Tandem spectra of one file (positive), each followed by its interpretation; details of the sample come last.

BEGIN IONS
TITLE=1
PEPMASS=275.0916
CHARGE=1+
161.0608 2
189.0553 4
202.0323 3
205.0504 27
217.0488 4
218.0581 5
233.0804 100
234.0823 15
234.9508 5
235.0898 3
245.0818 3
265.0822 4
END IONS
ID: Composition C15H15O5+; not identified further. Confidence 1.00. Observed at 6.4 min.
Assigned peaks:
- m/z 205.0504 C11H9O4+ (C4H6O lost)
- m/z 217.0488 C12H9O4+ (C3H6O lost)
- m/z 233.0804 C13H13O4+ (C2H2O lost)

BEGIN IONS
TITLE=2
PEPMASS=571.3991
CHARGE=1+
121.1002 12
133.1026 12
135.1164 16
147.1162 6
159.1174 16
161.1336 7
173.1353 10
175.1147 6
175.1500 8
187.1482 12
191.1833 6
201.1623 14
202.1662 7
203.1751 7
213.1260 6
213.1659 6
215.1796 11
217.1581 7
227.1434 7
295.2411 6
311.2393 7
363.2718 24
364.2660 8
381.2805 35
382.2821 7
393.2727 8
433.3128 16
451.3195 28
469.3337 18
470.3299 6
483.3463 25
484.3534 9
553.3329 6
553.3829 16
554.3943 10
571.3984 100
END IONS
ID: Composition C35H55O6+; not identified further. Confidence 0.99. Observed at 7.3 min.
Assigned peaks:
- m/z 121.1002 C9H13+
- m/z 135.1164 C10H15+
- m/z 147.1162 C11H15+
- m/z 159.1174 C12H15+
- m/z 161.1336 C12H17+
- m/z 187.1482 C14H19+
- m/z 201.1623 C15H21+
- m/z 213.1260 C15H17O+
- m/z 215.1796 C16H23+
- m/z 217.1581 C15H21O+
- m/z 227.1434 C16H19O+
- m/z 295.2411 C22H31+
- m/z 311.2393 C22H31O+
- m/z 363.2718 C19H39O6+
- m/z 381.2805 C26H37O2+
- m/z 451.3195 C30H43O3+
- m/z 469.3337 C30H45O4+
- m/z 483.3463 C31H47O4+ (C4H8O2 lost)
- m/z 553.3829 C35H53O5+ (H2O lost)
- m/z 571.3984 precursor

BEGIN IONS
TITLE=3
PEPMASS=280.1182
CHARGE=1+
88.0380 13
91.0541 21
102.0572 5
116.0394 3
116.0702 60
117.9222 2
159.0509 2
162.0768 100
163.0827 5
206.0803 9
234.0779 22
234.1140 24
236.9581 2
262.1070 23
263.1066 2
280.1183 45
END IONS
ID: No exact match. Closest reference: N-Phenylacetylglutamic acid, O=C(O)CCC(NC(=O)Cc1ccccc1)C(=O)O ([M+H]+ 266.1023), shifted by +14.0157 (+CH2). That gives C14H17NO5 ([M+H]+). The scaffold is a hypothesis. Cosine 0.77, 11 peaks. Observed at 2.9 min.
Assigned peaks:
- m/z 88.0380 C3H6NO2+
- m/z 91.0541 C7H7+
- m/z 116.0702 C5H10NO2+
- m/z 162.0768 C6H12NO4+
- m/z 206.0803 C11H12NO3+ (C3H6O2 lost)
- m/z 234.1140 C13H16NO3+ (CH2O2 lost)
- m/z 262.1070 C14H16NO4+ (H2O lost)
- m/z 280.1183 precursor

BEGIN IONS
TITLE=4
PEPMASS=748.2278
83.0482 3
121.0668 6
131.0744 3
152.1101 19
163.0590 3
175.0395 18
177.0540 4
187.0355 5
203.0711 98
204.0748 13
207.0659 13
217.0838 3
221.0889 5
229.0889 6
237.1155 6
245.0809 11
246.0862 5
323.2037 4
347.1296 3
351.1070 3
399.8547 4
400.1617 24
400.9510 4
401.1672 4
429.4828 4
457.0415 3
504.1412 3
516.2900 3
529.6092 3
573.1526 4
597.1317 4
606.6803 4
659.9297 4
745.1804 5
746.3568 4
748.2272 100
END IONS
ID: Not annotated. Observed at 2.9 min.

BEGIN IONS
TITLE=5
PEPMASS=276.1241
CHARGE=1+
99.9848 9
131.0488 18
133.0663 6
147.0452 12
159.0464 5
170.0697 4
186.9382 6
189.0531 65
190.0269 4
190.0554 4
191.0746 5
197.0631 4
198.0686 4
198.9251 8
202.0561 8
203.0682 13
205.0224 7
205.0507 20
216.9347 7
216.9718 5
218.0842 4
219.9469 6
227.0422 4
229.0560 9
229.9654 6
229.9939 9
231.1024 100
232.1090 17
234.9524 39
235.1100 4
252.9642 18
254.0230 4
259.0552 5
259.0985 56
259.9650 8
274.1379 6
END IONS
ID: Composition C15H18NO4+; not identified further. Likely class: Coumarins and derivatives. Confidence 0.92. Observed at 4.9 min.
Assigned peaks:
- m/z 131.0488 C9H7O+
- m/z 147.0452 C9H7O2+
- m/z 189.0531 C11H9O3+ (C4H9NO lost)
- m/z 203.0682 C12H11O3+ (C3H7NO lost)
- m/z 205.0507 C11H9O4+ (C4H9N lost)
- m/z 231.1024 C14H15O3+ (CH3NO lost)

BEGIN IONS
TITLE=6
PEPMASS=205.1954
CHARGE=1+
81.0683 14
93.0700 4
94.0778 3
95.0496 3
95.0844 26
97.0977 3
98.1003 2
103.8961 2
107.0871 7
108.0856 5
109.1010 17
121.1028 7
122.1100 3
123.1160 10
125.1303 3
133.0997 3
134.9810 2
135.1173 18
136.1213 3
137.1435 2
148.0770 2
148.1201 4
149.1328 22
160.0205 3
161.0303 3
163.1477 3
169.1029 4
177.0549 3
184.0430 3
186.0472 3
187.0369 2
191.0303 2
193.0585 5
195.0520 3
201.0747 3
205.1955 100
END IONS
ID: Composition C15H25+; not identified further. Confidence 1.00. Observed at 7.4 min.
Assigned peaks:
- m/z 93.0700 C7H9+
- m/z 95.0844 C7H11+
- m/z 109.1010 C8H13+ (C7H12 lost)
- m/z 123.1160 C9H15+ (C6H10 lost)
- m/z 133.0997 C10H13+ (C5H12 lost)
- m/z 135.1173 C10H15+ (C5H10 lost)
- m/z 149.1328 C11H17+ (C4H8 lost)
- m/z 163.1477 C12H19+ (C3H6 lost)
- m/z 205.1955 precursor

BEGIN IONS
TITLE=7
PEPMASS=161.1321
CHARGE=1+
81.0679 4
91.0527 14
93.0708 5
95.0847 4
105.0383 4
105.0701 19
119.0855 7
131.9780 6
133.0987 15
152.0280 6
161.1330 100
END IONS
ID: Composition C12H17+; not identified further. Confidence 0.99. Observed at 5.0 min.
Assigned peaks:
- m/z 91.0527 C7H7+ (C5H10 lost)
- m/z 93.0708 C7H9+ (C5H8 lost)
- m/z 95.0847 C7H11+ (C5H6 lost)
- m/z 105.0701 C8H9+ (C4H8 lost)
- m/z 119.0855 C9H11+ (C3H6 lost)
- m/z 161.1330 precursor

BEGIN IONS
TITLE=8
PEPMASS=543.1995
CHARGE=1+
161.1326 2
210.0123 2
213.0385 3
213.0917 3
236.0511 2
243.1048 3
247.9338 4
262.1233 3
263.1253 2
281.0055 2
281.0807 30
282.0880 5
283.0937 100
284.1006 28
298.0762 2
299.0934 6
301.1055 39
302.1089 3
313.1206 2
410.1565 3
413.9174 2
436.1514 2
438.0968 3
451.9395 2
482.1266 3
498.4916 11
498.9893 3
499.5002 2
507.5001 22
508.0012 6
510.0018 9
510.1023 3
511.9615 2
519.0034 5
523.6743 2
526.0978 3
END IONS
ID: Composition C30H32NaO8+; not identified further. Confidence 0.94. Observed at 4.0 min.
Assigned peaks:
- m/z 281.0807 C17H13O4+
- m/z 299.0934 C17H15O5+

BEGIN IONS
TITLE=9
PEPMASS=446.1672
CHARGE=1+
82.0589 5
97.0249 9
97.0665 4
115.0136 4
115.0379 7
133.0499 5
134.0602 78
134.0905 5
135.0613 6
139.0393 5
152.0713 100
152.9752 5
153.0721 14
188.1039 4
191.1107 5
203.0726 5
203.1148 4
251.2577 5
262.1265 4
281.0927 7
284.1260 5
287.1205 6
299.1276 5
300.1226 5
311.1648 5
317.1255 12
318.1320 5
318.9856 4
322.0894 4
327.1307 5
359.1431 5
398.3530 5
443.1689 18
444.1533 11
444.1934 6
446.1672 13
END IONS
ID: Ion C19H28NO11+, likely [M+H]+ of C19H27NO11; structure open. Confidence 0.92. Observed at 2.2 min.
Candidates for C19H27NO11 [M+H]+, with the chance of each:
- Lucuminamide, NC(=O)C(OC1OC(COC2OCC(O)C(O)C2O)C(O)C(O)C1O)c1ccccc1 29%
- other 71%
Assigned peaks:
- m/z 115.0379 C5H7O3+
- m/z 133.0499 C5H9O4+
- m/z 134.0602 C8H8NO+
- m/z 139.0393 C7H7O3+
- m/z 152.0713 C8H10NO2+
- m/z 262.1265 C11H20NO6+
- m/z 284.1260 C17H18NO3+
- m/z 299.1276 C18H19O4+
- m/z 300.1226 C17H18NO4+
- m/z 318.1320 C17H20NO5+
- m/z 446.1672 precursor

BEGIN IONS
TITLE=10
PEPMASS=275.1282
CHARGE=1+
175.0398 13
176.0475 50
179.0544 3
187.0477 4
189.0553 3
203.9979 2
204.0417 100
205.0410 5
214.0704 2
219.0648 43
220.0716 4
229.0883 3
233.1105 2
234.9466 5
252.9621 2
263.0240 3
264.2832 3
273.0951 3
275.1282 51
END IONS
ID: Formula C16H18O4, ion [M+H]+. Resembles O-Methylcedrelopsin (COc1cc2ccc(=O)oc2c(CC=C(C)C)c1OC) but not peak for peak; possibly an isomer. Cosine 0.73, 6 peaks. Observed at 6.2 min.
Assigned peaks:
- m/z 175.0398 C10H7O3+
- m/z 189.0553 C11H9O3+ (C5H10O lost)
- m/z 219.0648 C12H11O4+ (C4H8 lost)
- m/z 275.1282 precursor

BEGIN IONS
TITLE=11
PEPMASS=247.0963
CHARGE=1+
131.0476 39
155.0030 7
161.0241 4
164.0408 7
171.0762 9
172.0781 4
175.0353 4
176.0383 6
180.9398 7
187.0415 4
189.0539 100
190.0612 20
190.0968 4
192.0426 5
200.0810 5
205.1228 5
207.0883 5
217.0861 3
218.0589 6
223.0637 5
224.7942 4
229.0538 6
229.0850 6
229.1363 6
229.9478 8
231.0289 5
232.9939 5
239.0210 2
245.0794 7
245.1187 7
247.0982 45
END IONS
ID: Composition C14H15O4+; not identified further. Confidence 0.97. Observed at 3.8 min.
Assigned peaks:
- m/z 131.0476 C9H7O+
- m/z 189.0539 C11H9O3+ (C3H6O lost)
- m/z 229.0850 C14H13O3+ (H2O lost)
- m/z 247.0982 precursor

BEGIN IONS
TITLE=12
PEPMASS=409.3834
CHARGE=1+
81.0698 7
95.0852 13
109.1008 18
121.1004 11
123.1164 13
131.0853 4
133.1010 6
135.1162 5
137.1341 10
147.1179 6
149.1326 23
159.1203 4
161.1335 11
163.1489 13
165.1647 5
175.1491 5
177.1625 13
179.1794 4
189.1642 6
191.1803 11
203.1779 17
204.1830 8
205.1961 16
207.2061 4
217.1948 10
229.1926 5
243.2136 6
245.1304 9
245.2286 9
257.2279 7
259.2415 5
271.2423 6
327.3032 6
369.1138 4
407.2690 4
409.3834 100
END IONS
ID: Composition C30H49+; not identified further. Confidence 1.00. Observed at 7.0 min.
Assigned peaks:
- m/z 81.0698 C6H9+
- m/z 95.0852 C7H11+
- m/z 109.1008 C8H13+
- m/z 121.1004 C9H13+
- m/z 123.1164 C9H15+
- m/z 131.0853 C10H11+
- m/z 133.1010 C10H13+
- m/z 135.1162 C10H15+
- m/z 147.1179 C11H15+
- m/z 149.1326 C11H17+
- m/z 161.1335 C12H17+
- m/z 163.1489 C12H19+
- m/z 165.1647 C12H21+
- m/z 175.1491 C13H19+
- m/z 177.1625 C13H21+
- m/z 179.1794 C13H23+
- m/z 189.1642 C14H21+
- m/z 191.1803 C14H23+
- m/z 203.1779 C15H23+
- m/z 205.1961 C15H25+
- m/z 217.1948 C16H25+
- m/z 257.2279 C19H29+
- m/z 259.2415 C19H31+
- m/z 271.2423 C20H31+
- m/z 327.3032 C24H39+ (C6H10 lost)
- m/z 409.3834 precursor

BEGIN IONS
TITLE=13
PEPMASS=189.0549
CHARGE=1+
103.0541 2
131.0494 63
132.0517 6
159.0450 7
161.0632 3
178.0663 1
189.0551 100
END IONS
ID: Composition C11H9O3+; not identified further. Confidence 1.00. Observed at 6.3 min.
Candidates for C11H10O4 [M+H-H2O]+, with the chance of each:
- 8-(hydroxymethyl)-7-methoxy-2H-chromen-2-one, COc1ccc2ccc(=O)oc2c1CO 11%
- other 89%
Assigned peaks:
- m/z 131.0494 C9H7O+ (C2H2O2 lost)
- m/z 159.0450 C10H7O2+ (CH2O lost)
- m/z 189.0551 precursor

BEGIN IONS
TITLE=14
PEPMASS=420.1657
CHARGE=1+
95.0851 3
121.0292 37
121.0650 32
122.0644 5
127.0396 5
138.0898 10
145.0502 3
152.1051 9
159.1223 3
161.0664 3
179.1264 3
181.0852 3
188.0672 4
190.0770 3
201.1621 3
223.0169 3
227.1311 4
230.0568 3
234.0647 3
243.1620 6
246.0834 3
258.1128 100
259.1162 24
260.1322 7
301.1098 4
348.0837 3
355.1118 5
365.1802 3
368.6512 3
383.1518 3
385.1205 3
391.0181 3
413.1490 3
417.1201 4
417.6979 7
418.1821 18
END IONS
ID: Ion C21H26NO8+, likely [M+H]+ of C21H25NO8; structure open. Confidence 0.95. Observed at 2.2 min.
Candidates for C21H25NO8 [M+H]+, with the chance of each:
- O=C(NCCc1ccc(O)cc1)c1ccccc1OC1OC(CO)C(O)C(O)C1O (in silico) 14%
- O=C(NCCc1ccc(OC2OC(CO)C(O)C(O)C2O)cc1)c1ccc(O)cc1 (in silico) 4%
- O=C(NCCc1ccc(O)cc1)c1ccc(OC2OC(CO)C(O)C(O)C2O)cc1 (in silico) 3%
- other 79%
Assigned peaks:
- m/z 121.0292 C7H5O2+
- m/z 121.0650 C8H9O+
- m/z 127.0396 C6H7O3+
- m/z 138.0898 C8H12NO+
- m/z 258.1128 C15H16NO3+

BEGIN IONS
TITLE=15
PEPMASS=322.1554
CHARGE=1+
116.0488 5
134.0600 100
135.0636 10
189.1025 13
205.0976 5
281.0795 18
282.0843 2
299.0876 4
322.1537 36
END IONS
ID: Ion C19H20N3O2+, likely [M+H]+ of C19H19N3O2; structure open. Confidence 0.95. Observed at 4.7 min.
Candidates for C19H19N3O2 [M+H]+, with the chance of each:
- CNc1ccccc1C(=O)N1CCOC(c2cccc(C#N)c2)C1 (in silico) 13%
- other 87%
Assigned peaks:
- m/z 116.0488 C8H6N+
- m/z 134.0600 C8H8NO+
- m/z 189.1025 C11H13N2O+
- m/z 205.0976 C11H13N2O2+
- m/z 322.1537 precursor

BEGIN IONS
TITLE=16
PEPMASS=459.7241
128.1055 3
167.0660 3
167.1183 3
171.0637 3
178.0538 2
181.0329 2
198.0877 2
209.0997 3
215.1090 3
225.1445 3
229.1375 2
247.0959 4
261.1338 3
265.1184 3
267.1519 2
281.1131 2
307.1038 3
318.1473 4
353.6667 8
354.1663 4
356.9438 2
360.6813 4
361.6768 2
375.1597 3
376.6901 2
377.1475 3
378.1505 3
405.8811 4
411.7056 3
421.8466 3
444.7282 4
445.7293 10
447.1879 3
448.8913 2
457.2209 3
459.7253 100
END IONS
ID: Unknown. Observed at 3.9 min.

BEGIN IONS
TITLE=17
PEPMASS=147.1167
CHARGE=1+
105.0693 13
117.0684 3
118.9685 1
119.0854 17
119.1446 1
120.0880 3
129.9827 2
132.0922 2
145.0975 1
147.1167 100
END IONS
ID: Composition C11H15+; not identified further. Confidence 1.00. Observed at 8.1 min.
Assigned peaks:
- m/z 105.0693 C8H9+ (C3H6 lost)
- m/z 117.0684 C9H9+ (C2H6 lost)
- m/z 119.0854 C9H11+ (C2H4 lost)
- m/z 147.1167 precursor

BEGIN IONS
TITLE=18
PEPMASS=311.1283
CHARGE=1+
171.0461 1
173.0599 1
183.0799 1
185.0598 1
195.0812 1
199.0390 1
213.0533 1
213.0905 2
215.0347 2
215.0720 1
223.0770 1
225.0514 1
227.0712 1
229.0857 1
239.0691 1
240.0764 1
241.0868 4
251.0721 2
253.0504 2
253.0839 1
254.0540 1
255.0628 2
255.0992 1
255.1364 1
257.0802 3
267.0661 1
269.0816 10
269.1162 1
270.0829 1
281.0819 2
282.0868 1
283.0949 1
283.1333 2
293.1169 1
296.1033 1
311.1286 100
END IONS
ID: Composition C19H19O4+; not identified further. Confidence 0.94. Observed at 8.0 min.
Assigned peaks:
- m/z 173.0599 C11H9O2+
- m/z 183.0799 C13H11O+
- m/z 185.0598 C12H9O2+
- m/z 195.0812 C14H11O+
- m/z 199.0390 C12H7O3+
- m/z 213.0533 C13H9O3+ (C6H10O lost)
- m/z 213.0905 C14H13O2+ (C5H6O2 lost)
- m/z 215.0347 C12H7O4+ (C7H12 lost)
- m/z 223.0770 C15H11O2+ (C4H8O2 lost)
- m/z 227.0712 C14H11O3+ (C5H8O lost)
- m/z 229.0857 C14H13O3+ (C5H6O lost)
- m/z 239.0691 C15H11O3+ (C4H8O lost)
- m/z 241.0868 C15H13O3+ (C4H6O lost)
- m/z 251.0721 C16H11O3+ (C3H8O lost)
- m/z 253.0504 C15H9O4+ (C4H10 lost)
- m/z 253.0839 C16H13O3+ (C3H6O lost)
- m/z 255.0628 C15H11O4+ (C4H8 lost)
- m/z 255.0992 C16H15O3+ (C3H4O lost)
- m/z 255.1364 C17H19O2+ (C2O2 lost)
- m/z 257.0802 C15H13O4+ (C4H6 lost)
- m/z 267.0661 C16H11O4+ (C3H8 lost)
- m/z 269.0816 C16H13O4+ (C3H6 lost)
- m/z 269.1162 C17H17O3+ (C2H2O lost)
- m/z 281.0819 C17H13O4+ (C2H6 lost)
- m/z 283.0949 C17H15O4+ (C2H4 lost)
- m/z 283.1333 C18H19O3+ (CO lost)
- m/z 293.1169 C19H17O3+ (H2O lost)
- m/z 311.1286 precursor

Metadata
Sample origin: Citrus sinensis
MS platform: maXis 4G
Study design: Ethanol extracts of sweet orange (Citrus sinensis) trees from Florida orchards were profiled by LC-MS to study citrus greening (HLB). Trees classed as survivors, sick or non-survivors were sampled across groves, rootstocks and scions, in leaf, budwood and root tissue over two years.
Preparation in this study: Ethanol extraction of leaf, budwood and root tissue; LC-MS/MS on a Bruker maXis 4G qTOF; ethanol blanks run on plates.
Sample metadata: disease rating: 4.5; material: Roots; setting: orchard grove; health: Sick; strain: Parson Brown scion; extract: ethanol; genotype: rootstock Sour Orange
Project: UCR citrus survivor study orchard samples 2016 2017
